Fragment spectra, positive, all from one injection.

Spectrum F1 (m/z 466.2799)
(81.0701,5) (C6H9+)
(83.0855,4)
(93.0698,8) (C7H9+)
(95.0853,6) (C7H11+)
(97.0649,4)
(99.0802,8) (C6H11O+)
(105.0697,3)
(107.0854,5) (C8H11+)
(109.1011,6) (C8H13+)
(111.0804,20) (C7H11O+)
(119.0852,4)
(121.1010,5) (C9H13+)
(131.0856,4)
(133.1010,5)
(139.0753,15) (C8H11O2+)
(147.1169,3)
(159.1169,4) (C12H15+)
(180.1018,5) (C10H14NO2+)
(181.0490,7) (C9H9O4+)
(181.1220,4)
(191.1065,5) (C12H15O2+)
(209.1169,33) (C12H17O3+)
(237.1118,100) (C13H17O4+)
(265.1797,3)
(293.1740,68) (C17H25O4+ (C8H15NO3 lost))
(393.1915,3)
(448.2996,3)
(449.2509,15)
Best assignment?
C25H40NO7+; most likely C25H36O7 as [M+NH4]+. No structure assigned. Estimated probability 0.86. Retention 636 s.

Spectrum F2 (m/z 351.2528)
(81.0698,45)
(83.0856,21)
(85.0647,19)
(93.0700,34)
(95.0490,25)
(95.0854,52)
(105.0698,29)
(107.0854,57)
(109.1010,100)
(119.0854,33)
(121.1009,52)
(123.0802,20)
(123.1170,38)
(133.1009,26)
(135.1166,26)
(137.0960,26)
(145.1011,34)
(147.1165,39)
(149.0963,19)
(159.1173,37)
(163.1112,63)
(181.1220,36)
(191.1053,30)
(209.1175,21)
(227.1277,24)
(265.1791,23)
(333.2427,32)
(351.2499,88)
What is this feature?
Unknown. Retention 628 s.

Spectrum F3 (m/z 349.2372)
(81.0699,15) (C6H9+)
(85.0647,11) (C5H9O+)
(93.0697,15) (C7H9+)
(95.0854,20) (C7H11+)
(105.0699,11) (C8H9+)
(107.0854,18) (C8H11+)
(109.0648,13) (C7H9O+)
(109.1010,14) (C8H13+)
(119.0854,20) (C9H11+)
(121.1011,12) (C9H13+)
(123.0802,17) (C8H11O+)
(133.1009,17)
(135.0802,25) (C9H11O+)
(137.0959,11) (C9H13O+)
(145.1008,10)
(147.0803,10) (C10H11O+)
(147.1166,14) (C11H15+)
(149.0959,16) (C10H13O+)
(159.1166,12) (C12H15+ (C9H18O4 lost))
(161.0958,13) (C11H13O+ (C10H20O3 lost))
(175.1116,10) (C12H15O+ (C9H18O3 lost))
(179.1066,10) (C11H15O2+ (C10H18O2 lost))
(189.1271,12) (C13H17O+ (C8H16O3 lost))
(191.1063,12) (C12H15O2+ (C9H18O2 lost))
(299.1995,11) (C20H27O2+ (CH6O2 lost))
(317.2107,33) (C20H29O3+ (CH4O lost))
(331.2267,33) (C21H31O3+ (H2O lost))
(349.2365,100) (C21H33O4+ (precursor))
Best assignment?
Ion formula C21H33O4+; adduct and structure open. Estimated probability 1.00. Retention 631 s.

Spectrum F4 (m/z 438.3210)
(81.0699,27) (C6H9+)
(93.0698,18) (C7H9+)
(95.0854,30) (C7H11+)
(107.0853,28) (C8H11+)
(109.1010,19) (C8H13+)
(119.0853,17) (C9H11+)
(121.1009,28) (C9H13+)
(123.1165,17) (C9H15+)
(133.1009,18)
(135.1165,27) (C10H15+)
(145.1009,16)
(147.1165,18) (C11H15+)
(149.0232,24) (C8H5O3+)
(149.0959,21) (C10H13O+)
(153.1271,25) (C10H17O+)
(161.1323,30) (C12H17+)
(199.1478,20) (C15H19+)
(283.2411,32)
(318.2782,36) (C21H36NO+ (C4H8O4 lost))
(325.2524,18) (C23H33O+ (C2H11NO4 lost))
(343.2626,34) (C23H35O2+ (C2H9NO3 lost))
(360.2892,18) (C23H38NO2+ (C2H6O3 lost))
(361.2728,24) (C23H37O3+ (C2H7NO2 lost))
(378.2997,31) (C23H40NO3+ (C2H4O2 lost))
(379.2835,19) (C23H39O4+ (C2H5NO lost))
(402.2995,43) (C25H40NO3+ (2 H2O lost))
(420.3098,100) (C25H42NO4+ (H2O lost))
(438.3207,59) (C25H44NO5+ (precursor))
Best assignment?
Ion formula C25H44NO5+; adduct and structure open. Estimated probability 0.99. Retention 645 s.

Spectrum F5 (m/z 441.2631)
(81.0700,9) (C6H9+)
(83.0855,5) (C6H11+)
(93.0695,5) (C7H9+)
(95.0854,8) (C7H11+)
(105.0697,5) (C8H9+)
(107.0853,8) (C8H11+)
(109.0647,9) (C7H9O+)
(109.1009,8) (C8H13+)
(119.0852,5) (C9H11+)
(121.1012,6) (C9H13+)
(123.1167,5) (C9H15+)
(133.1009,4)
(155.0703,9) (C8H11O3+)
(173.0958,7) (C12H13O+)
(175.1115,5) (C12H15O+)
(177.0905,5) (C11H13O2+)
(181.1220,27) (C11H17O2+)
(203.1062,6) (C13H15O2+)
(209.1159,6) (C12H17O3+)
(217.1222,18) (C14H17O2+)
(218.1300,100) (C14H18O2+•)
(219.1370,5) (C14H19O2+)
(237.1112,8) (C13H17O4+)
(238.1154,9)
(294.1775,5)
(355.1913,5)
(423.3321,7)
(441.2570,22)
Identity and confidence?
Ion formula C27H37O5+; adduct and structure open. Estimated probability 0.91. Retention 630 s.

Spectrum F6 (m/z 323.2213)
(81.0699,57) (C6H9+)
(93.0697,33) (C7H9+)
(95.0854,45) (C7H11+)
(97.1011,22) (C7H13+)
(99.0804,19) (C6H11O+)
(105.0698,30) (C8H9+)
(107.0854,52) (C8H11+)
(109.0647,46) (C7H9O+)
(109.1010,41) (C8H13+)
(111.0439,24) (C6H7O2+)
(119.0854,47) (C9H11+)
(121.1009,47) (C9H13+)
(123.1167,56) (C9H15+)
(125.0961,21) (C8H13O+ (C11H18O3 lost))
(133.1007,26)
(135.1165,21) (C10H15+ (C9H16O4 lost))
(139.1115,100) (C9H15O+ (C10H16O3 lost))
(145.1011,20)
(159.1167,22) (C12H15+ (C7H16O4 lost))
(161.0960,29) (C11H13O+ (C8H18O3 lost))
(161.1323,85) (C12H17+ (C7H14O4 lost))
(163.1479,20) (C12H19+ (C7H12O4 lost))
(173.1324,24) (C13H17+ (C6H14O4 lost))
(179.1427,45) (C12H19O+ (C7H12O3 lost))
(187.1480,34) (C14H19+ (C5H12O4 lost))
(287.2003,32) (C19H27O2+ (2 H2O lost))
(305.2111,56) (C19H29O3+ (H2O lost))
(323.2257,44)
What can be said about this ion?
Ion formula C19H31O4+; adduct and structure open. Estimated probability 1.00. Retention 634 s.

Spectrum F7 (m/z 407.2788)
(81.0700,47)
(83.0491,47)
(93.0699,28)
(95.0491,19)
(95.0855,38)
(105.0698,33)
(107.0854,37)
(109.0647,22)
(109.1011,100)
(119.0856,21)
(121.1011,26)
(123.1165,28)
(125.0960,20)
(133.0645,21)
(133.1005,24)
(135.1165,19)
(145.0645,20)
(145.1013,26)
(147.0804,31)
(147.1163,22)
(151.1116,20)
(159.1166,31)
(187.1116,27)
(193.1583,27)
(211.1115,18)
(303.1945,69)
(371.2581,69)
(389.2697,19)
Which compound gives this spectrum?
No confident match or formula. Retention 636 s.

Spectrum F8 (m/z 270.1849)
(172.1117,6) (C12H14N+ (C6H10O lost))
(184.1113,6) (C13H14N+ (C5H10O lost))
(186.1280,1)
(200.1430,21) (C14H18N+ (C4H6O lost))
(214.1587,22) (C15H20N+ (C3H4O lost))
(229.2354,2)
(242.1900,100) (C17H24N+ (CO lost))
(270.1847,79) (C18H24NO+ (precursor))
Annotation?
C18H24NO+; most likely C18H23NO as [M+H]+. No structure assigned. Estimated probability 0.81. Retention 634 s.

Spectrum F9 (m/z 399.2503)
(83.0855,26) (C6H11+)
(98.9840,17) (H4O4P+)
(101.0959,36) (C6H13O+ from *CCOCCCC)
(124.9996,6) (C2H6O4P+)
(143.0102,16) (C2H8O5P+)
(199.0726,100) (C6H16O5P+)
(225.0885,2) (C8H18O5P+ (C10H22O2 lost))
(243.0988,3) (C8H20O6P+ (C10H20O lost))
(299.1608,38) (C12H28O6P+ from *OP(=O)(OCCOCCCC)OCCOCCCC)
(399.2505,7) (C18H40O7P+ (precursor))
Which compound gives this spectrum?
C18H39O7P, seen as [M+H]+. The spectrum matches Tri(butoxyethyl)phosphate, CCCCOCCOP(=O)(OCCOCCCC)OCCOCCCC (MSI level 2). Retention 624 s.

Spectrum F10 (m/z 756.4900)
(79.0544,2)
(81.0699,9) (C6H9+)
(83.0856,5) (C6H11+)
(85.1011,6) (C6H13+)
(86.0963,3)
(93.0698,4) (C7H9+)
(95.0853,16) (C7H11+)
(97.1011,4)
(105.0697,4)
(107.0852,2)
(109.1009,9) (C8H13+)
(119.0857,4) (C9H11+)
(123.1166,5) (C9H15+)
(131.0853,2)
(133.1010,3)
(157.1008,2)
(165.0909,4)
(184.0730,19)
(191.0005,2)
(211.2052,14) (C14H27O+)
(221.1534,4)
(229.2155,4) (C14H29O2+)
(236.1497,5) (C10H22NO5+)
(285.2415,100) (C17H33O3+)
(437.2189,4) (C20H37O8S+)
(495.4400,36) (C31H59O4+)
(511.2547,9) (C23H43O10S+)
(567.4393,4)
Which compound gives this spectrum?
[M+NH4]+ of SQDG 14:0_14:0, C37H70O12S (rule-based lipid annotation). The spectrum gives chain length, not branching or attachment site. Retention 645 s.

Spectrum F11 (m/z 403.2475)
(81.0699,12) (C6H9+)
(91.0540,13) (C7H7+)
(93.0698,16) (C7H9+)
(95.0854,62) (C7H11+)
(105.0699,22) (C8H9+)
(107.0853,15) (C8H11+)
(109.1011,26) (C8H13+)
(119.0855,21) (C9H11+)
(121.1009,12) (C9H13+)
(123.0802,16) (C8H11O+)
(125.0597,10) (C7H9O2+)
(131.0855,18) (C10H11+)
(133.1010,100)
(135.0802,13) (C9H11O+)
(135.1165,9) (C10H15+)
(137.0958,27) (C9H13O+)
(145.1008,9)
(149.0959,18) (C10H13O+)
(151.0752,19) (C9H11O2+)
(157.1010,9) (C12H13+)
(161.1323,51) (C12H17+)
(169.0858,36) (C9H13O3+)
(177.0908,17) (C11H13O2+)
(195.1011,20) (C11H15O3+)
(213.1111,14) (C11H17O4+ (C13H18O lost))
(339.1926,22)
(385.2362,22) (C24H33O4+ (H2O lost))
(403.2448,60) (C24H35O5+ (precursor))
What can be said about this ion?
Ion formula C24H35O5+; adduct and structure open. Estimated probability 1.00. Retention 628 s.

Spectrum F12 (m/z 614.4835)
(81.0700,8) (C6H9+)
(83.0853,7) (C6H11+)
(85.1009,16) (C6H13+)
(87.0441,10) (C4H7O2+)
(89.0596,65) (C4H9O2+)
(93.0696,8) (C7H9+)
(95.0853,12) (C7H11+)
(97.1012,3)
(101.0960,7) (C6H13O+)
(103.0389,15) (C4H7O3+)
(105.0697,7) (C8H9+)
(107.0854,8) (C8H11+)
(109.1011,7) (C8H13+)
(111.1167,3)
(115.1115,34) (C7H15O+)
(117.0907,24) (C6H13O2+)
(121.1013,6) (C9H13+)
(133.0856,43)
(147.1170,4)
(159.1167,3)
(173.1533,53) (C10H21O2+)
(175.1330,7) (C9H19O3+)
(177.1125,14) (C8H17O4+)
(227.2002,100) (C14H27O2+)
(231.1959,8) (C13H27O3+)
(262.2527,7) (C18H32N+)
(447.3470,8)
(597.4532,7)
Annotation?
C31H68NO10+; most likely C31H64O10 as [M+NH4]+. No structure assigned. Class: Organooxygen compounds. Estimated probability 0.92. Retention 646 s.
Structure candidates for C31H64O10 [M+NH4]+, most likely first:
  CCCCOCC(C)OCC(C)OCC(C)OCC(C)OCC(C)OCC(C)OCC(C)OCC(C)OCC(C)O, p=43%
  CCCCOC(C)COC(C)COC(C)COC(C)COC(C)COC(C)COC(C)COC(C)COC(C)CO, p=14%
  something else, p=43%

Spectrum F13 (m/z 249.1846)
(81.0699,12) (C6H9+ (C10H16O2 lost))
(93.0570,10)
(93.0700,18) (C7H9+ (C9H16O2 lost))
(95.0491,10) (C6H7O+ (C10H18O lost))
(95.0852,18) (C7H11+ (C9H14O2 lost))
(105.0697,14) (C8H9+ (C8H16O2 lost))
(107.0852,20) (C8H11+ (C8H14O2 lost))
(109.0647,12) (C7H9O+ (C9H16O lost))
(109.1012,17) (C8H13+ (C8H12O2 lost))
(113.0595,38) (C6H9O2+ (C10H16 lost))
(119.0854,19) (C9H11+ (C7H14O2 lost))
(121.1008,13) (C9H13+ (C7H12O2 lost))
(124.0866,10)
(133.1009,12)
(135.1167,22) (C10H15+ (C6H10O2 lost))
(137.1322,16) (C10H17+ (C6H8O2 lost))
(145.1013,9)
(147.0798,10) (C10H11O+ (C6H14O lost))
(147.1170,15) (C11H15+ (C5H10O2 lost))
(161.0957,11) (C11H13O+ (C5H12O lost))
(163.1115,21) (C11H15O+ (C5H10O lost))
(175.1116,11) (C12H15O+ (C4H10O lost))
(175.1478,9) (C13H19+ (C3H6O2 lost))
(189.1634,14) (C14H21+ (C2H4O2 lost))
(193.1223,25) (C12H17O2+ (C4H8 lost))
(231.1737,17) (C16H23O+ (H2O lost))
(232.0980,10)
(249.1844,100) (C16H25O2+ (precursor))
What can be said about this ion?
Ion formula C16H25O2+; adduct and structure open. Estimated probability 0.99. Retention 643 s.

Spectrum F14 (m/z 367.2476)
(111.0438,2)
(153.0544,5) (C8H9O3+)
(181.0492,4) (C9H9O4+ (C12H26O lost))
(181.1217,2)
(191.1063,3)
(209.1169,84) (C12H17O3+ (C9H18O2 lost))
(219.1013,1)
(237.1117,100) (C13H17O4+ (C8H18O lost))
(255.1221,29) (C13H19O5+ (C8H16 lost))
(293.1738,19) (C17H25O4+ (C4H10O lost))
(311.1843,32) (C17H27O5+ (C4H8 lost))
Which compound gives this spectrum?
Best ion formula, uncertain: C21H35O5+. Estimated probability 0.87. Retention 642 s.

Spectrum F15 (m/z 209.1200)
(79.0543,6) (C6H7+ (C6H10O3 lost))
(80.9481,8)
(81.0699,22) (C6H9+ (C6H8O3 lost))
(82.9450,10)
(83.0492,12) (C5H7O+ (C7H10O2 lost))
(83.0855,12) (C6H11+ (C6H6O3 lost))
(85.1012,9) (C6H13+ (C6H4O3 lost))
(93.0698,31) (C7H9+ (C5H8O3 lost))
(95.0854,29) (C7H11+ (C5H6O3 lost))
(97.0648,44) (C6H9O+ (C6H8O2 lost))
(97.1011,7) (C7H13+ (C5H4O3 lost))
(99.0806,10) (C6H11O+ (C6H6O2 lost))
(107.0854,28) (C8H11+ (C4H6O3 lost))
(109.1010,15) (C8H13+ (C4H4O3 lost))
(111.0439,7) (C6H7O2+ (C6H10O lost))
(111.0803,100) (C7H11O+ (C5H6O2 lost))
(113.0959,9) (C7H13O+ (C5H4O2 lost))
(121.1011,13) (C9H13+ (C3H4O3 lost))
(125.0960,15) (C8H13O+ (C4H4O2 lost))
(133.1012,7)
(135.1168,12) (C10H15+ (C2H2O3 lost))
(149.1325,8)
(153.0546,7) (C8H9O3+ (C4H8 lost))
(153.0908,7) (C9H13O2+ (C3H4O lost))
(153.1267,9) (C10H17O+ (C2O2 lost))
(181.1218,7) (C11H17O2+ (CO lost))
(191.1063,8) (C12H15O2+ (H2O lost))
(209.1160,33) (C12H17O3+ (precursor))
Identity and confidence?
Ion formula C12H17O3+; adduct and structure open. Estimated probability 0.92. Retention 643 s.

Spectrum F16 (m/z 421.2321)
(120.9658,1)
(141.0883,2) (C6H14NaO2+)
(146.9814,32) (C2H5NaO4P+)
(203.0438,6) (C6H13NaO4P+)
(221.0545,11) (C6H15NaO5P+)
(321.1429,29) (C12H27NaO6P+ (C6H12O lost))
(421.2317,100) (C18H39NaO7P+ (precursor))
Identity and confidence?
C18H39NaO7P+; most likely C18H39O7P as [M+Na]+. No structure assigned. Class: Organic phosphoric acids and derivatives. Estimated probability 1.00. Retention 624 s.
Structure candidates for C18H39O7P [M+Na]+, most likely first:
  Tri(butoxyethyl)phosphate, CCCCOCCOP(=O)(OCCOCCCC)OCCOCCCC, p=17%
  something else, p=83%

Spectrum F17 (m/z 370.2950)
(81.0700,6) (C6H9+)
(85.1011,26) (C6H13+)
(89.0596,29)
(91.0540,6) (C7H7+)
(93.0697,11) (C7H9+)
(95.0853,9) (C7H11+)
(107.0853,6) (C8H11+)
(109.1010,7) (C8H13+)
(121.0646,71) (C8H9O+)
(121.1007,6) (C9H13+)
(123.1165,4) (C9H15+)
(133.0856,22)
(135.1170,4)
(137.1321,4) (C10H17+)
(139.0752,9) (C8H11O2+)
(147.0799,5) (C10H11O+)
(161.1321,4)
(165.0908,57) (C10H13O2+)
(166.0769,5)
(167.0802,6)
(203.0465,16)
(209.1173,4)
(227.1275,100) (C12H19O4+ (C9H21N lost))
(262.0696,7)
(317.2467,7) (C21H33O2+ (2 H2O + NH3 lost))
(329.1827,9)
(335.2573,9) (C21H35O3+ (H2O + NH3 lost))
(353.2678,10) (C21H37O4+ (NH3 lost))
Annotation?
C21H40NO4+; most likely C21H36O4 as [M+NH4]+. No structure assigned. Class: Phenol ethers. Estimated probability 0.95. Retention 643 s.
Structure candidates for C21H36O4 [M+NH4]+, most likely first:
  CCCCCCC(C)(C)c1ccc(OCCOCCOCCO)cc1, p=29%
  something else, p=71%

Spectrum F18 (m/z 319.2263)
(81.0699,12) (C6H9+)
(93.0699,8) (C7H9+)
(95.0853,19) (C7H11+)
(105.0700,8) (C8H9+)
(107.0854,17) (C8H11+)
(109.0650,7) (C7H9O+)
(109.1010,16) (C8H13+)
(111.1166,20) (C8H15+)
(119.0851,13) (C9H11+)
(121.1011,13) (C9H13+ (C11H18O3 lost))
(123.0802,9) (C8H11O+ (C12H20O2 lost))
(131.0855,8) (C10H11+ (C10H20O3 lost))
(133.1010,13)
(135.0803,8) (C9H11O+ (C11H20O2 lost))
(137.0965,7) (C9H13O+ (C11H18O2 lost))
(145.1012,10)
(147.1169,10) (C11H15+ (C9H16O3 lost))
(149.0956,13) (C10H13O+ (C10H18O2 lost))
(157.1014,7) (C12H13+ (C8H18O3 lost))
(159.1165,12) (C12H15+ (C8H16O3 lost))
(163.1114,9) (C11H15O+ (C9H16O2 lost))
(171.1171,8) (C13H15+ (C7H16O3 lost))
(173.1320,16) (C13H17+ (C7H14O3 lost))
(177.1276,7) (C12H17O+ (C8H14O2 lost))
(185.1329,8) (C14H17+ (C6H14O3 lost))
(191.1070,8) (C12H15O2+ (C8H16O lost))
(301.2151,38) (C20H29O2+ (H2O lost))
(319.2256,100) (C20H31O3+ (precursor))
Annotation?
Ion formula C20H31O3+; adduct and structure open. Estimated probability 1.00. Retention 631 s.

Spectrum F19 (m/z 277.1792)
(81.0697,2)
(93.0698,2)
(95.0854,2)
(105.0699,2)
(107.0852,2)
(109.1012,2)
(119.0852,2)
(121.1010,2)
(123.1163,1)
(131.0851,1)
(133.1007,2)
(135.1164,1)
(147.1163,2)
(151.1114,1)
(157.1008,1)
(159.1165,2)
(161.0960,3)
(165.0542,1)
(175.1113,1)
(177.1267,2)
(179.1064,13) (C11H15O2+ (C6H10O lost))
(217.1586,2)
(219.1380,2)
(221.1169,3)
(235.1690,97) (C15H23O2+ (C2H2O lost))
(236.1720,1)
(259.2050,2)
(277.1793,100) (C17H25O3+ (precursor))
What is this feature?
Ion formula C17H25O3+; adduct and structure open. Estimated probability 1.00. Retention 627 s.
Structure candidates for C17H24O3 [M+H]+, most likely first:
  CC(=O)OC=C1C=C(C(C)(C)C)C(=O)C(C(C)(C)C)=C1, p=26%
  (3,6-ditert-butyl-2-formylphenyl) acetate, CC(=O)Oc1c(C(C)(C)C)ccc(C(C)(C)C)c1C=O, p=3%
  something else, p=71%

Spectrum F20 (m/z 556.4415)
(81.0699,3)
(83.0855,3) (C6H11+)
(85.1012,20) (C6H13+)
(87.0440,6) (C4H7O2+)
(89.0596,100) (C4H9O2+)
(93.0698,3)
(95.0854,3)
(97.1010,4) (C7H13+)
(99.1165,2) (C7H15+)
(105.0697,4)
(107.0700,3) (C4H11O3+)
(107.0854,4)
(109.1009,3)
(111.1165,4) (C8H15+)
(115.0753,4)
(117.0908,15) (C6H13O2+)
(131.0701,18) (C6H11O3+)
(133.0857,54)
(169.1950,2) (C12H25+)
(175.1325,4)
(177.1120,23) (C8H17O4+)
(221.1373,3) (C10H21O5+)
(257.2475,8) (C16H33O2+)
(283.1747,3) (C12H27O7+)
(301.2748,5)
(371.2254,6)
(447.3452,5)
(539.4144,11) (C28H59O9+ (NH3 lost))
What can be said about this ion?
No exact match. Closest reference: Polidocanol, CCCCCCCCCCCCOCCOCCOCCOCCOCCOCCOCCOCCOCCO ([M+NH4]+ 600.4681), shifted by -44.0262 (-C2H4O). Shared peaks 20, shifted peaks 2. Ion C28H62NO9+, neutral C28H58O9. The formula is firmer than the structure. Retention 650 s.

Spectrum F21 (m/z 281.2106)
(79.0542,17) (C6H7+)
(81.0699,52) (C6H9+)
(91.0540,19) (C7H7+ (C10H22O3 lost))
(93.0697,40) (C7H9+ (C10H20O3 lost))
(95.0854,49) (C7H11+ (C10H18O3 lost))
(97.0647,29) (C6H9O+ (C11H20O2 lost))
(97.1012,16) (C7H13+ (C10H16O3 lost))
(105.0697,37) (C8H9+ (C9H20O3 lost))
(107.0854,38) (C8H11+ (C9H18O3 lost))
(109.1010,33) (C8H13+ (C9H16O3 lost))
(119.0853,39) (C9H11+ (C8H18O3 lost))
(121.1010,37) (C9H13+ (C8H16O3 lost))
(123.1166,19) (C9H15+ (C8H14O3 lost))
(133.1009,40)
(135.1167,23) (C10H15+ (C7H14O3 lost))
(139.0751,27) (C8H11O2+ (C9H18O lost))
(147.0802,27) (C10H11O+ (C7H18O2 lost))
(147.1166,39) (C11H15+ (C6H14O3 lost))
(157.1011,14)
(161.0958,36)
(161.1322,16) (C12H17+ (C5H12O3 lost))
(171.1166,15)
(189.1634,64) (C14H21+ (C3H8O3 lost))
(213.1632,17) (C16H21+ (CH8O3 lost))
(221.1900,25) (C15H25O+ (C2H4O2 lost))
(231.1744,34) (C16H23O+ (CH6O2 lost))
(249.1844,100) (C16H25O2+ (CH4O lost))
(281.2108,39) (C17H29O3+ (precursor))
What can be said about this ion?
Ion formula C17H29O3+; adduct and structure open. Estimated probability 1.00. Retention 643 s.

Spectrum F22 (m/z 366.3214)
(83.0855,2)
(85.1011,16) (C6H13+)
(87.0440,1)
(89.0596,100)
(97.1011,3)
(99.1168,2)
(107.0701,7) (C4H11O3+)
(117.0909,1)
(130.0861,2)
(133.0857,47)
(151.0962,7) (C6H15O4+)
(155.1790,1)
(177.1120,10)
(195.1223,51) (C8H19O5+ (C11H25N lost))
(243.2315,4)
(349.2945,43) (C19H41O5+ (NH3 lost))
Which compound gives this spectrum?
C19H44NO5+; most likely C19H40O5 as [M+NH4]+. No structure assigned. Class: Organooxygen compounds. Estimated probability 0.99. Retention 638 s.
Structure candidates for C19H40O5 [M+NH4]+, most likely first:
  2-[2-[2-(2-undecoxyethoxy)ethoxy]ethoxy]ethanol, CCCCCCCCCCCOCCOCCOCCOCCO, p=49%
  something else, p=51%
